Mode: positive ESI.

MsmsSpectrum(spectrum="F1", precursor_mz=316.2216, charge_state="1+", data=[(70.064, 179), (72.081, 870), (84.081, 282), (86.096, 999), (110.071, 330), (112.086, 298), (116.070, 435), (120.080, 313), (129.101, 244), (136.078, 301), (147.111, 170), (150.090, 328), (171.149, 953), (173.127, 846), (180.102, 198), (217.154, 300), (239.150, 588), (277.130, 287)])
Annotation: Likely formula C15H29N3O4 ([M+H]+, ion C15H30N3O4+). It comes off at 3.0 min.
Assigned peaks: 239.150 C13H21NO3+•; 217.154 C10H21N2O3+ (loss of C5H9NO); 173.127 C8H17N2O2+; 171.149 C9H19N2O+; 150.090 C9H12NO+; 120.080 C8H10N+; 116.070 C5H10NO2+; 112.086 C5H10N3+; 110.071 C5H8N3+; 86.096 C5H12N+; 84.081 C5H10N+; 72.081 C4H10N+; 70.064 C4H8N+

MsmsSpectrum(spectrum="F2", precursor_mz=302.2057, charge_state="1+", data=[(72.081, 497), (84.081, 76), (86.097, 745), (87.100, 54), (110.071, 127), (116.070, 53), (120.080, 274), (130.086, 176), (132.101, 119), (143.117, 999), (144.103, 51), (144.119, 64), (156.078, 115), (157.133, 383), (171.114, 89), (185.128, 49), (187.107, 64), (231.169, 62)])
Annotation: Likely formula C14H27N3O4 ([M+H]+, ion C14H28N3O4+). It comes off at 3.1 min.
Assigned peaks: 231.169 C11H23N2O3+ (loss of C3H5NO); 187.107 C8H15N2O3+; 185.128 C9H17N2O2+; 157.133 C8H17N2O+; 143.117 C7H15N2O+; 132.101 C6H14NO2+; 130.086 C6H12NO2+; 120.080 C8H10N+; 116.070 C5H10NO2+; 110.071 C5H8N3+; 86.097 C5H12N+; 84.081 C5H10N+; 72.081 C4H10N+
Possible structures for C14H27N3O4 [M+H]+ (probability): Ala-Val-Ile, CCC(C)C(NC(=O)C(NC(=O)C(C)N)C(C)C)C(=O)O (17%); Ala-Val-Leu, CC(C)CC(NC(=O)C(NC(=O)C(C)N)C(C)C)C(=O)O (12%); not listed (71%)

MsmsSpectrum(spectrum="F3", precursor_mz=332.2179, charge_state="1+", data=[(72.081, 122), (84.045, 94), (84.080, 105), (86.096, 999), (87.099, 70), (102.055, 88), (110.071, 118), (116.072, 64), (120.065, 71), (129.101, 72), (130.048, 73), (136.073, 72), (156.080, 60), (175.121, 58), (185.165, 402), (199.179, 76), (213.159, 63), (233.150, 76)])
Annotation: Likely formula C15H29N3O5 ([M+H]+, ion C15H30N3O5+). It comes off at 2.6 min.
Assigned peaks: 213.159 C11H21N2O2+; 199.179 C11H23N2O+; 156.080 C11H10N+; 129.101 C6H13N2O+; 120.065 C4H10NO3+; 110.071 C5H8N3+; 102.055 C4H8NO2+; 86.096 C5H12N+; 84.080 C5H10N+; 84.045 C4H6NO+; 72.081 C4H10N+

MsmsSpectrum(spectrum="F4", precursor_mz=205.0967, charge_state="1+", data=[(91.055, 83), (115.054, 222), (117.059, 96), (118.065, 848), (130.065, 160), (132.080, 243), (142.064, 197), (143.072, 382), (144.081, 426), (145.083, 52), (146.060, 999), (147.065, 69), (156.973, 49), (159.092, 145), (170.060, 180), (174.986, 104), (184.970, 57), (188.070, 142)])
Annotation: Putatively Tryptophan (C11H12N2O2, [M+H]+): NC(Cc1c[nH]c2ccccc12)C(=O)O. Compound class: Organoheterocyclic compounds > Indoles and derivatives. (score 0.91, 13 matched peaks). It comes off at 2.2 min.
Assigned peaks: 188.070 C11H10NO2+ (loss of NH3); 170.060 C11H8NO+ (loss of H2O + NH3); 146.060 C9H8NO+ (loss of C2H5NO); 144.081 C10H10N+ (loss of CH3NO2); 143.072 C10H9N+•; 142.064 C10H8N+ (loss of CH5NO2); 132.080 C9H10N+ (*Cc1c[nH]c2ccccc12); 130.065 C9H8N+ indolylmethyl (quinolinium); 118.065 C8H8N+ (*c1c[nH]c2ccccc12); 115.054 C9H7+ (loss of C2H6N2O2); 91.055 C7H7+

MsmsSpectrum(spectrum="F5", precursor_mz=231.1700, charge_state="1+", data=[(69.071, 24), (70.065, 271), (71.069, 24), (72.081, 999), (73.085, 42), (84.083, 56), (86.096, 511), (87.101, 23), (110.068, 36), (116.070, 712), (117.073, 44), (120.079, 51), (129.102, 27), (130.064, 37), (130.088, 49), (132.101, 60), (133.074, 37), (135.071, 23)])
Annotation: Likely formula C11H22N2O3 ([M+H]+, ion C11H23N2O3+). Class: Carboxylic acids and derivatives. It comes off at 2.7 min.
Assigned peaks: 132.101 C6H14NO2+ (loss of C5H9NO); 120.079 C8H10N+; 116.070 C5H10NO2+; 86.096 C5H12N+; 72.081 C4H10N+; 70.065 C4H8N+

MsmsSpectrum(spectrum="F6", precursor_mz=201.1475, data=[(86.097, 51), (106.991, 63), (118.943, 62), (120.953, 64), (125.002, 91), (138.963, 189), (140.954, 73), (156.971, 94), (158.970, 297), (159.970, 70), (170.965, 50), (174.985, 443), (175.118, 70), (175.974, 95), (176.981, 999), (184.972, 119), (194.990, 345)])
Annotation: No annotation. It comes off at 1.8 min.

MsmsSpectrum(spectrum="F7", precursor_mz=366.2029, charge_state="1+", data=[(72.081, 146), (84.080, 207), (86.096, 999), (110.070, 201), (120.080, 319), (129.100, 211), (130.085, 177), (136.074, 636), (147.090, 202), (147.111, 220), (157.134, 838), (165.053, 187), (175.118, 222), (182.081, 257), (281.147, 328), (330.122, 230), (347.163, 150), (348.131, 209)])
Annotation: Likely formula C18H27N3O5 ([M+H]+, ion C18H28N3O5+). It comes off at 3.1 min.
Assigned peaks: 281.147 C14H21N2O4+ (loss of C4H7NO); 182.081 C9H12NO3+; 165.053 C9H9O3+; 147.090 C9H11N2+; 136.074 C8H10NO+; 130.085 C6H12NO2+; 120.080 C8H10N+; 110.070 C5H8N3+; 86.096 C5H12N+; 84.080 C5H10N+; 72.081 C4H10N+
Possible structures for C18H27N3O5 [M+H]+ (probability): Ala-Leu-Tyr, CC(C)CC(NC(=O)C(C)N)C(=O)NC(Cc1ccc(O)cc1)C(=O)O (6%); Leu-Ala-Tyr, CC(C)CC(N)C(=O)NC(C)C(=O)NC(Cc1ccc(O)cc1)C(=O)O (6%); Ile-Ala-Tyr, CCC(C)C(N)C(=O)NC(C)C(=O)NC(Cc1ccc(O)cc1)C(=O)O (5%); Ala-Ile-Tyr, CCC(C)C(NC(=O)C(C)N)C(=O)NC(Cc1ccc(O)cc1)C(=O)O (4%); not listed (79%)

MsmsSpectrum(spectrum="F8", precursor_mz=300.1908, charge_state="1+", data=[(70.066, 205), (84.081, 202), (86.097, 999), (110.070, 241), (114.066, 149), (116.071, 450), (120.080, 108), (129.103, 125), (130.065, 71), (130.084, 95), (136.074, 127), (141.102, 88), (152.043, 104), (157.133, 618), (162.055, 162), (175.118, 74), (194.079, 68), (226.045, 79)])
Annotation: Likely formula C14H25N3O4 ([M+H]+, ion C14H26N3O4+). It comes off at 2.9 min.
Assigned peaks: 162.055 C9H8NO2+; 157.133 C8H17N2O+; 141.102 C7H13N2O+; 136.074 C8H10NO+; 130.065 C9H8N+; 120.080 C8H10N+; 116.071 C5H10NO2+; 114.066 C4H8N3O+; 86.097 C5H12N+; 84.081 C5H10N+; 70.066 C4H8N+

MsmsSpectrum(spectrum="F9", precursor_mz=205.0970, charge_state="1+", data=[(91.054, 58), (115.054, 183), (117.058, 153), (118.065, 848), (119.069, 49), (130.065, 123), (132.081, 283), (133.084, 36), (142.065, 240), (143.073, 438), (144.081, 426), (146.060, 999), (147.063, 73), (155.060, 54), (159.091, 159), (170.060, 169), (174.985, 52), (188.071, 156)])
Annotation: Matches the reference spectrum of Tryptophan. Formula C11H12N2O2, ion [M+H]+, structure NC(Cc1c[nH]c2ccccc12)C(=O)O. Class: Organoheterocyclic compounds > Indoles and derivatives. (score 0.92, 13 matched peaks). It comes off at 2.2 min.
Assigned peaks: 170.060 C11H8NO+ (loss of H2O + NH3); 159.091 C10H11N2+ tryptophan immonium; 146.060 C9H8NO+ (loss of C2H5NO); 144.081 C10H10N+ (loss of CH3NO2); 143.073 C10H9N+•; 142.065 C10H8N+ (loss of CH5NO2); 132.081 C9H10N+ (*Cc1c[nH]c2ccccc12); 130.065 C9H8N+ indolylmethyl (quinolinium); 118.065 C8H8N+ (*c1c[nH]c2ccccc12); 115.054 C9H7+ (loss of C2H6N2O2); 91.054 C7H7+

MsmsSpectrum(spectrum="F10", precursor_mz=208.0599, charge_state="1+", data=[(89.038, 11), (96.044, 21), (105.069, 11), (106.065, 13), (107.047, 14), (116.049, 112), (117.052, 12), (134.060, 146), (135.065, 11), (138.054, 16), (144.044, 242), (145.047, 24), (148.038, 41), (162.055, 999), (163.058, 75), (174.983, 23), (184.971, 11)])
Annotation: Likely formula C10H9NO4 ([M+H]+, ion C10H10NO4+). Class: Indoles and derivatives. It comes off at 2.9 min.
Assigned peaks: 162.055 C9H8NO2+ (loss of CH2O2); 148.038 C8H6NO2+ (loss of C2H4O2); 144.044 C9H6NO+ (loss of CH2O2 + H2O); 134.060 C8H8NO+ (loss of C2H2O3); 116.049 C8H6N+ (loss of C2H4O4)
Possible structures for C10H9NO4 [M+H]+ (probability): 2-(7-hydroxy-2-oxo-1,3-dihydroindol-3-yl)acetic acid, O=C(O)CC1C(=O)Nc2c(O)cccc21 (14%); 2-(6-hydroxy-2-oxo-1,3-dihydroindol-3-yl)acetic acid, O=C(O)CC1C(=O)Nc2cc(O)ccc21 (5%); 2-(5-hydroxy-2-oxo-1,3-dihydroindol-3-yl)acetic acid, O=C(O)CC1C(=O)Nc2ccc(O)cc21 (in silico) (3%); not listed (78%)

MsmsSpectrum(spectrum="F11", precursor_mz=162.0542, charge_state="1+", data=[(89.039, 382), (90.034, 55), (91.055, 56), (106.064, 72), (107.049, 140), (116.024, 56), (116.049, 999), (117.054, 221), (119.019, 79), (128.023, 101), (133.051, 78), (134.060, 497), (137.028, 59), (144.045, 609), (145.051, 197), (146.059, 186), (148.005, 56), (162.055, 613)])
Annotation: Ion formula C9H8NO2+; adduct and structure open. Class: Quinolines and derivatives. It comes off at 2.9 min.
Assigned peaks: 162.055 C9H8NO2+ (precursor); 145.051 C9H7NO+•; 144.045 C9H6NO+ (loss of H2O); 134.060 C8H8NO+ (loss of CO); 116.049 C8H6N+ (loss of CH2O2); 107.049 C7H7O+ (loss of C2HNO); 106.064 C7H8N+ (loss of C2O2); 91.055 C7H7+ (loss of C2HNO2); 90.034 C6H4N+ (loss of C3H4O2); 89.039 C7H5+ (loss of C2H3NO2)

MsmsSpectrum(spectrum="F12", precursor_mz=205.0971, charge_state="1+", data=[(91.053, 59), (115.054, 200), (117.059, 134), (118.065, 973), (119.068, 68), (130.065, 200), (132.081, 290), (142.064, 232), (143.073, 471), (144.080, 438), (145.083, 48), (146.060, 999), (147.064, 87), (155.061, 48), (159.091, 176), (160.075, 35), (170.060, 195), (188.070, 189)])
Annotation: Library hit: Tryptophan; C11H12N2O2; [M+H]+; NC(Cc1c[nH]c2ccccc12)C(=O)O. (Indoles and derivatives). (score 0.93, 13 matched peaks). It comes off at 2.3 min.
Assigned peaks: 188.070 C11H10NO2+ (loss of NH3); 170.060 C11H8NO+ (loss of H2O + NH3); 159.091 C10H11N2+ tryptophan immonium; 146.060 C9H8NO+ (loss of C2H5NO); 144.080 C10H10N+ (loss of CH3NO2); 143.073 C10H9N+•; 142.064 C10H8N+ (loss of CH5NO2); 132.081 C9H10N+ (*Cc1c[nH]c2ccccc12); 130.065 C9H8N+ indolylmethyl (quinolinium); 118.065 C8H8N+ (*c1c[nH]c2ccccc12); 115.054 C9H7+ (loss of C2H6N2O2); 91.053 C7H7+

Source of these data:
Source: Mus musculus
Acquired on: maXis
Study design: Untargeted LC-MS/MS metabolomics of mouse samples from a study of type I and type II natural killer T cells in non-alcoholic steatohepatitis.
Preparation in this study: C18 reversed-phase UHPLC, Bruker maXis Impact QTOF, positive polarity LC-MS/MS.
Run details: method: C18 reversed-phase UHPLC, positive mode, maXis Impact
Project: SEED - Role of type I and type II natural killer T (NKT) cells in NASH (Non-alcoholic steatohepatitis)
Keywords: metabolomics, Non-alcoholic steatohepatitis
